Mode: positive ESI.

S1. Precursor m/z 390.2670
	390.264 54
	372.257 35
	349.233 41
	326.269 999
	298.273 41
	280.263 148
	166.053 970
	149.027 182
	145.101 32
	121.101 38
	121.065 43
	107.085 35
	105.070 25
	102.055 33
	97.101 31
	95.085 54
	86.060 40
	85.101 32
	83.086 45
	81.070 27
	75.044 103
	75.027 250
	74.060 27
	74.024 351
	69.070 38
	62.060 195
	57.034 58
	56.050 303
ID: C20H40NO4S+; most likely C20H39NO4S as [M+H]+. No structure assigned. Retention 385 s.
Structure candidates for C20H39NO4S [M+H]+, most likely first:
  0.11 4-methylsulfinyl-2-(pentadecanoylamino)butanoic acid, CCCCCCCCCCCCCCC(=O)NC(CCS(C)=O)C(=O)O (in silico)
  0.89 not listed
Annotated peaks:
  56.050 C3H6N+
  57.034 C3H5O+
  62.060 C2H8NO+
  74.024 C2H4NO2+
  75.027 C3H7S+
  75.044 C3H7O2+
  83.086 C6H11+
  95.085 C7H11+
  121.065 C8H9O+
  149.027 C5H9O3S+
  166.053 C5H12NO3S+
  280.263 C18H34NO+
  326.269 C19H36NO3+
  390.264 precursor

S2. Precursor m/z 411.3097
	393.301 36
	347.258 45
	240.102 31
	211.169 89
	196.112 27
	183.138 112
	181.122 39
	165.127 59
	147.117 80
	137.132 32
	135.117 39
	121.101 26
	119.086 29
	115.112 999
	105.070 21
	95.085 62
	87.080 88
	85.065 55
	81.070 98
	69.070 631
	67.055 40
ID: Tentative composition C24H43O5+. Retention 393 s.
Annotated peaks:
  67.055 C5H7+
  69.070 C5H9+
  81.070 C6H9+
  85.065 C5H9O+
  87.080 C5H11O+
  95.085 C7H11+
  115.112 C7H15O+
  147.117 C11H15+
  165.127 C11H17O+
  183.138 C11H19O2+
  211.169 C13H23O2+
  347.258 C22H35O3+

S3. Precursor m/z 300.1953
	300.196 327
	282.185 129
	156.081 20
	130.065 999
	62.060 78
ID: The ion is C19H26NO2+. Retention 442 s.
Annotated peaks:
  62.060 C2H8NO+
  130.065 C9H8N+
  282.185 C19H24NO+
  300.196 precursor

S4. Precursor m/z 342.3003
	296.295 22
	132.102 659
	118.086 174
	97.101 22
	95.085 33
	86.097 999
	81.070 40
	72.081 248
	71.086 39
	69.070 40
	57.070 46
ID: Neutral formula C20H39NO3 ([M+H]+); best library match Leu-C14:0, SMILES CCCCCCCCCCCCCC(=O)NC(CC(C)C)C(=O)O. Chain, branch and double-bond positions are not determined. Retention 450 s.
Annotated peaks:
  57.070 C4H9+
  69.070 C5H9+
  71.086 C5H11+
  81.070 C6H9+
  86.097 C5H12N+
  95.085 C7H11+
  97.101 C7H13+
  132.102 C6H14NO2+
  296.295 C19H38NO+

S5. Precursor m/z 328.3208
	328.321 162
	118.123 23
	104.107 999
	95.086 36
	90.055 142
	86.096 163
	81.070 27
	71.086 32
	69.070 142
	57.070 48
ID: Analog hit: Pentadecanoyl Ethanolamide | CCCCCCCCCCCCCCC(=O)NCCO | [M+H]+ | delta +42.0470 | +C3H6. That gives C20H41NO2 ([M+H]+). Probably C3H6 more (longer chain); the site is not known. Treat the relationship as a lead only. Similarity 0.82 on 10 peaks. Retention 452 s.
Annotated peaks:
  57.070 C4H9+
  69.070 C5H9+
  71.086 C5H11+
  81.070 C6H9+
  95.086 C7H11+
  104.107 C5H14NO+
  328.321 precursor

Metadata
Source given for the study: environmental samples
MS platform: Q Exactive
Study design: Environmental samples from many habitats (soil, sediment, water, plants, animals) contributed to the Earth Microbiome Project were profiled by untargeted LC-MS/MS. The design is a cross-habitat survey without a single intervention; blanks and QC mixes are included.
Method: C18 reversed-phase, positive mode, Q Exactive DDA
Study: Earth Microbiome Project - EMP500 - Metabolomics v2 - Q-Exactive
